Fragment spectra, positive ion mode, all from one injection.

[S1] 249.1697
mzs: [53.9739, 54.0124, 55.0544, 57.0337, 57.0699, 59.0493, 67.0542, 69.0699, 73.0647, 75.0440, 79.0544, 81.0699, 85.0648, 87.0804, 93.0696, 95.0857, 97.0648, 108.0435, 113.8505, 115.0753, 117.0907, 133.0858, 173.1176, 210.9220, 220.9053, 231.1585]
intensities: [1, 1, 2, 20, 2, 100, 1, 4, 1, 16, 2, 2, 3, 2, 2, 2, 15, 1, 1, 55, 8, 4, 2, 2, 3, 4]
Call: C12H25O5+; most likely C12H24O5 as [M+H]+. No structure assigned. tR 5.5 min.
Assigned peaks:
- 57.0337 C3H5O+
- 59.0493 C3H7O+
- 75.0440 C3H7O2+
- 97.0648 C6H9O+
- 115.0753 C6H11O2+
- 117.0907 C6H13O2+
- 133.0858 C6H13O3+

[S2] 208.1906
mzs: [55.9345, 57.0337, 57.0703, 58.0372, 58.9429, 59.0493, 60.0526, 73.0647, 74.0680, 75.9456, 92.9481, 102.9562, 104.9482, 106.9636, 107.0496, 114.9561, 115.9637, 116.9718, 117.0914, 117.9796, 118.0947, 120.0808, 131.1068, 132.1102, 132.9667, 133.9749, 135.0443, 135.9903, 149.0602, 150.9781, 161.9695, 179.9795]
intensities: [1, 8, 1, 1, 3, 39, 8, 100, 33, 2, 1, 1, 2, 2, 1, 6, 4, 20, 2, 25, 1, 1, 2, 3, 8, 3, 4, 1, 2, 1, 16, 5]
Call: C10H26NO3+; most likely C10H22O3 as [M+NH4]+. No structure assigned. Likely class: Organooxygen compounds. tR 5.6 min.
Assigned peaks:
- 57.0337 C3H5O+
- 59.0493 C3H7O+
- 73.0647 C4H9O+

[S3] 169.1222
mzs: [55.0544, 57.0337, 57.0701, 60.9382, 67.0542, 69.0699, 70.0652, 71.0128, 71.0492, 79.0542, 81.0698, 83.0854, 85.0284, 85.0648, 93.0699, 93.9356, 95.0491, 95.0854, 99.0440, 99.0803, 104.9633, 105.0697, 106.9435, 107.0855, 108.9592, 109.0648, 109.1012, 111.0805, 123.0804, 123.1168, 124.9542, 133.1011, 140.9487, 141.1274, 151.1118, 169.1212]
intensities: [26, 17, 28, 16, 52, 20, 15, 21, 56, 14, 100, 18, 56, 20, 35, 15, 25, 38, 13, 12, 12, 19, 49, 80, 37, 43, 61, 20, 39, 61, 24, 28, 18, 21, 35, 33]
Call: Level 4: C10H17O2+. tR 5.2 min.
Assigned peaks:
- 55.0544 C4H7+
- 57.0337 C3H5O+
- 57.0701 C4H9+
- 67.0542 C5H7+
- 69.0699 C5H9+
- 71.0128 C3H3O2+ loss of C7H14
- 71.0492 C4H7O+ loss of C6H10O
- 79.0542 C6H7+ loss of C4H10O2
- 81.0698 C6H9+ loss of C4H8O2
- 83.0854 C6H11+ loss of C4H6O2
- 85.0284 C4H5O2+ loss of C6H12
- 85.0648 C5H9O+ loss of C5H8O
- 93.0699 C7H9+ loss of C3H8O2
- 95.0491 C6H7O+ loss of C4H10O
- 95.0854 C7H11+ loss of C3H6O2
- 99.0440 C5H7O2+ loss of C5H10
- 99.0803 C6H11O+ loss of C4H6O
- 105.0697 C8H9+ loss of C2H8O2
- 107.0855 C8H11+ loss of C2H6O2
- 109.0648 C7H9O+ loss of C3H8O
- 109.1012 C8H13+ loss of C2H4O2
- 111.0805 C7H11O+ loss of C3H6O
- 123.0804 C8H11O+ loss of C2H6O
- 123.1168 C9H15+ loss of CH2O2
- 133.1011 C10H13+ loss of 2 H2O
- 141.1274 C9H17O+ loss of CO
- 151.1118 C10H15O+ loss of H2O
- 169.1212 C10H17O2+ precursor

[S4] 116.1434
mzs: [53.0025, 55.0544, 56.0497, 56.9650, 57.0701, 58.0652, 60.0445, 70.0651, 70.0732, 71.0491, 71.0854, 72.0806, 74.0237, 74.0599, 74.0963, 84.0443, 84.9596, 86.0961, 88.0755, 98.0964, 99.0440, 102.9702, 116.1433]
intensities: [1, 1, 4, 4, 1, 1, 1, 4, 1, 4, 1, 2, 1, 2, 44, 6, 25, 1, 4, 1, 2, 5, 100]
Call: C7H18N+; most likely C7H17N as [M+H]+. No structure assigned. tR 5.7 min.
Assigned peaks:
- 74.0963 C4H12N+ loss of C3H6
- 116.1433 C7H18N+ precursor

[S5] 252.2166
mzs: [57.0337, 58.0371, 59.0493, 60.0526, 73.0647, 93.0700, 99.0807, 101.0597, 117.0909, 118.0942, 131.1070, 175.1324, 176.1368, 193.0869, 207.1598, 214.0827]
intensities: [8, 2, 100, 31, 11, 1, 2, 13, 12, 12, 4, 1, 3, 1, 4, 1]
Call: C12H30NO4+; most likely C12H26O4 as [M+NH4]+. No structure assigned. tR 5.7 min.
Assigned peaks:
- 57.0337 C3H5O+
- 59.0493 C3H7O+
- 73.0647 C4H9O+
- 101.0597 C5H9O2+
- 117.0909 C6H13O2+
- 131.1070 C7H15O2+
- 207.1598 C10H23O4+ loss of C2H7N

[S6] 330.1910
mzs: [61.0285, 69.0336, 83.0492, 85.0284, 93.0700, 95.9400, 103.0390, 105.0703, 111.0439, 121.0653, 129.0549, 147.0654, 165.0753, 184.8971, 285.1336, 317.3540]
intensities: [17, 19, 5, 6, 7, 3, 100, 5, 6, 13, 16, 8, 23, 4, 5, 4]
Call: Composition C16H28NO6+; not identified further. tR 5.2 min.
Assigned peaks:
- 61.0285 C2H5O2+
- 69.0336 C4H5O+
- 83.0492 C5H7O+
- 85.0284 C4H5O2+
- 93.0700 C7H9+
- 103.0390 C4H7O3+
- 105.0703 C8H9+
- 111.0439 C6H7O2+
- 121.0653 C8H9O+
- 129.0549 C6H9O3+
- 147.0654 C6H11O4+
- 165.0753 C6H13O5+
- 285.1336 C14H21O6+ loss of C2H7N

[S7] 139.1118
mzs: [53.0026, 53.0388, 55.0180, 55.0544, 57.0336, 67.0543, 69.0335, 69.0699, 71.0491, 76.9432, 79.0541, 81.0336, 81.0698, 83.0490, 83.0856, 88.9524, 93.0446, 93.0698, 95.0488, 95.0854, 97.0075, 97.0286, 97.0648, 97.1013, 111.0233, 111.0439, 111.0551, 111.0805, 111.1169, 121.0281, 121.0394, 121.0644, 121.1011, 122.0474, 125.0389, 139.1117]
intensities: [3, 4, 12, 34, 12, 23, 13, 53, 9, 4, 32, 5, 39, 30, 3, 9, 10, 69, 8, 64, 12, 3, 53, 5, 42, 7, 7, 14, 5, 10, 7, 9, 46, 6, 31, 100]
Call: Composition C9H15O+; not identified further. tR 5.2 min.
Assigned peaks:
- 53.0026 C3HO+ loss of C6H14
- 53.0388 C4H5+ loss of C5H10O
- 55.0180 C3H3O+ loss of C6H12
- 55.0544 C4H7+ loss of C5H8O
- 57.0336 C3H5O+ loss of C6H10
- 67.0543 C5H7+ loss of C4H8O
- 69.0335 C4H5O+ loss of C5H10
- 69.0699 C5H9+ loss of C4H6O
- 71.0491 C4H7O+ loss of C5H8
- 79.0541 C6H7+ loss of C3H8O
- 81.0336 C5H5O+ loss of C4H10
- 81.0698 C6H9+ loss of C3H6O
- 83.0490 C5H7O+ loss of C4H8
- 83.0856 C6H11+ loss of C3H4O
- 93.0698 C7H9+ loss of C2H6O
- 95.0488 C6H7O+ loss of C3H8
- 95.0854 C7H11+ loss of C2H4O
- 97.0648 C6H9O+ loss of C3H6
- 97.1013 C7H13+ loss of C2H2O
- 111.0805 C7H11O+ loss of C2H4
- 111.1169 C8H15+ loss of CO
- 121.1011 C9H13+ loss of H2O
- 139.1117 C9H15O+ precursor

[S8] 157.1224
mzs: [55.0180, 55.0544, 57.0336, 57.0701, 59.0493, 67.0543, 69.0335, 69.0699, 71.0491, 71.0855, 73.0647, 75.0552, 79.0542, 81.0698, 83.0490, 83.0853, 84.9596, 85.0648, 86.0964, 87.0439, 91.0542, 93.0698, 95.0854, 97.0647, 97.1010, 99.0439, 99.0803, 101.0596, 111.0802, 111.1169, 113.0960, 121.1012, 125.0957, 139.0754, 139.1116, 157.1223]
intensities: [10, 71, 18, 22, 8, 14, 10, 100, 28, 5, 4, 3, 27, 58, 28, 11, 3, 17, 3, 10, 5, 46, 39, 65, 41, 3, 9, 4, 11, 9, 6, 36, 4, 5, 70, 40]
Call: C9H17O2+; most likely C9H16O2 as [M+H]+. No structure assigned. tR 5.4 min.
Assigned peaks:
- 55.0180 C3H3O+
- 55.0544 C4H7+
- 57.0336 C3H5O+
- 57.0701 C4H9+
- 59.0493 C3H7O+ loss of C6H10O
- 67.0543 C5H7+ loss of C4H10O2
- 69.0335 C4H5O+ loss of C5H12O
- 69.0699 C5H9+ loss of C4H8O2
- 71.0491 C4H7O+ loss of C5H10O
- 71.0855 C5H11+ loss of C4H6O2
- 79.0542 C6H7+ loss of C3H10O2
- 81.0698 C6H9+ loss of C3H8O2
- 83.0490 C5H7O+ loss of C4H10O
- 83.0853 C6H11+ loss of C3H6O2
- 85.0648 C5H9O+ loss of C4H8O
- 87.0439 C4H7O2+ loss of C5H10
- 91.0542 C7H7+ loss of C2H10O2
- 93.0698 C7H9+ loss of C2H8O2
- 95.0854 C7H11+ loss of C2H6O2
- 97.0647 C6H9O+ loss of C3H8O
- 97.1010 C7H13+ loss of C2H4O2
- 99.0803 C6H11O+ loss of C3H6O
- 101.0596 C5H9O2+ loss of C4H8
- 111.0802 C7H11O+ loss of C2H6O
- 111.1169 C8H15+ loss of CH2O2
- 113.0960 C7H13O+ loss of C2H4O
- 121.1012 C9H13+ loss of 2 H2O
- 125.0957 C8H13O+ loss of CH4O
- 139.1116 C9H15O+ loss of H2O
- 157.1223 C9H17O2+ precursor
Structure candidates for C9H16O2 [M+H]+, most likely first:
- Hept-trans-2-en-1-yl acetate, CCCCC=CCOC(C)=O (7%)
- hex-2-en-1-yl propanoate, CCCC=CCOC(=O)CC (6%)
- Delta-nonalactone, CCCCC1CCCC(=O)O1 (4%)
- Allyl hexanoate, C=CCOC(=O)CCCCC (3%)
- not listed (80%)

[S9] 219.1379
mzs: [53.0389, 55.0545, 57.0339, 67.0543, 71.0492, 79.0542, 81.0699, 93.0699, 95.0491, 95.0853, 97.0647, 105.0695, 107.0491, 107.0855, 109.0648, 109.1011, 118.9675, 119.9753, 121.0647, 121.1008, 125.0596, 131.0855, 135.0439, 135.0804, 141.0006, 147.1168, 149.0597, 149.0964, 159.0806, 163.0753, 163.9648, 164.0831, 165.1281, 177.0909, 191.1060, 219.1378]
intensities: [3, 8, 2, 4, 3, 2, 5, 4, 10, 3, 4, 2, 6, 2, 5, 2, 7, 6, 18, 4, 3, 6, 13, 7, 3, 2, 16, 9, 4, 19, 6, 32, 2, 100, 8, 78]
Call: Composition C14H19O2+; not identified further. tR 5.5 min.
Assigned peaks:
- 55.0545 C4H7+
- 67.0543 C5H7+
- 81.0699 C6H9+
- 93.0699 C7H9+
- 95.0491 C6H7O+
- 107.0491 C7H7O+
- 109.0648 C7H9O+
- 121.0647 C8H9O+ loss of C6H10O
- 131.0855 C10H11+ loss of C4H8O2
- 135.0439 C8H7O2+ loss of C6H12
- 135.0804 C9H11O+ loss of C5H8O
- 149.0597 C9H9O2+ loss of C5H10
- 149.0964 C10H13O+ loss of C4H6O
- 159.0806 C11H11O+ loss of C3H8O
- 163.0753 C10H11O2+ loss of C4H8
- 164.0831 C10H12O2+•
- 177.0909 C11H13O2+ loss of C3H6
- 191.1060 C12H15O2+ loss of C2H4
- 219.1378 C14H19O2+ precursor

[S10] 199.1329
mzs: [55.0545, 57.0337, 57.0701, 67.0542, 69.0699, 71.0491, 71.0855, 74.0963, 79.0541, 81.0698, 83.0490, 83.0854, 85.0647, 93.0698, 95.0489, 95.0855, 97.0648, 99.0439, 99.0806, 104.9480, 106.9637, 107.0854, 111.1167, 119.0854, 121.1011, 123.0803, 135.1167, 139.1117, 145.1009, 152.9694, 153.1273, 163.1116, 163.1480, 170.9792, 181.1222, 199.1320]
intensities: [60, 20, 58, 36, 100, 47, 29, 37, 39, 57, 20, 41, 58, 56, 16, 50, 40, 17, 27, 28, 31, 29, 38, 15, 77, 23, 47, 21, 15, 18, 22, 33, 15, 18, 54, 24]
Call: Composition C11H19O3+; not identified further. tR 5.5 min.
Assigned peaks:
- 55.0545 C4H7+
- 57.0337 C3H5O+
- 57.0701 C4H9+
- 67.0542 C5H7+
- 69.0699 C5H9+
- 71.0491 C4H7O+
- 71.0855 C5H11+
- 79.0541 C6H7+
- 81.0698 C6H9+
- 83.0490 C5H7O+
- 83.0854 C6H11+
- 85.0647 C5H9O+
- 93.0698 C7H9+
- 95.0489 C6H7O+
- 95.0855 C7H11+
- 97.0648 C6H9O+
- 99.0439 C5H7O2+
- 99.0806 C6H11O+
- 107.0854 C8H11+ loss of C3H8O3
- 111.1167 C8H15+ loss of C3H4O3
- 119.0854 C9H11+ loss of C2H8O3
- 121.1011 C9H13+ loss of C2H6O3
- 123.0803 C8H11O+ loss of C3H8O2
- 135.1167 C10H15+ loss of CH2O2 + H2O
- 139.1117 C9H15O+ loss of C2H4O2
- 145.1009 C11H13+ loss of 3 H2O
- 153.1273 C10H17O+ loss of CH2O2
- 163.1116 C11H15O+ loss of 2 H2O
- 181.1222 C11H17O2+ loss of H2O
- 199.1320 C11H19O3+ precursor

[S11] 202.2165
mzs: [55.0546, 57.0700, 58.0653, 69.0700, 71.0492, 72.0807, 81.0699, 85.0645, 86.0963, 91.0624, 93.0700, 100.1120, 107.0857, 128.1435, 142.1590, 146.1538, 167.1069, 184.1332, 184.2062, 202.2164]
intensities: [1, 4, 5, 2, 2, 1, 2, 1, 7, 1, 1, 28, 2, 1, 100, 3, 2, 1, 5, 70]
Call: C12H28NO+; most likely C12H27NO as [M+H]+. No structure assigned. tR 5.5 min.
Assigned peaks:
- 57.0700 C4H9+
- 58.0653 C3H8N+
- 86.0963 C5H12N+
- 100.1120 C6H14N+
- 142.1590 C9H20N+ loss of C3H8O
- 184.2062 C12H26N+ loss of H2O
- 202.2164 C12H28NO+ precursor
Structure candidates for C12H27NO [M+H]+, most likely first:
- 4-(dibutylamino)butan-2-ol, CCCCN(CCCC)CCC(C)O (in silico) (16%)
- not listed (84%)

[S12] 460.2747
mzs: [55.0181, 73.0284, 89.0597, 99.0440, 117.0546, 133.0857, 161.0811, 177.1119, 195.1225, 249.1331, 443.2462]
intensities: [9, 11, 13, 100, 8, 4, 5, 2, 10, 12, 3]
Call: C19H42NO11+; most likely C19H38O11 as [M+NH4]+. No structure assigned. tR 5.1 min.
Assigned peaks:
- 55.0181 C3H3O+
- 73.0284 C3H5O2+
- 89.0597 C4H9O2+
- 99.0440 C5H7O2+
- 117.0546 C5H9O3+
- 133.0857 C6H13O3+
- 161.0811 C7H13O4+
- 195.1225 C8H19O5+
- 249.1331 C11H21O6+
Structure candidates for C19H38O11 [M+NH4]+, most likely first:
- O=C(O)CCOCCOCCOCCOCCOCCOCCOCCOCCO (20%)
- O=C(CCOCCOCCOCCOCCO)OCCOCCOCCOCCO (in silico) (15%)
- not listed (65%)

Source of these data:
Mass spectrometer: Q Exactive
This injection: run type: blank
Dataset: BAAT knockout mouse metabolome
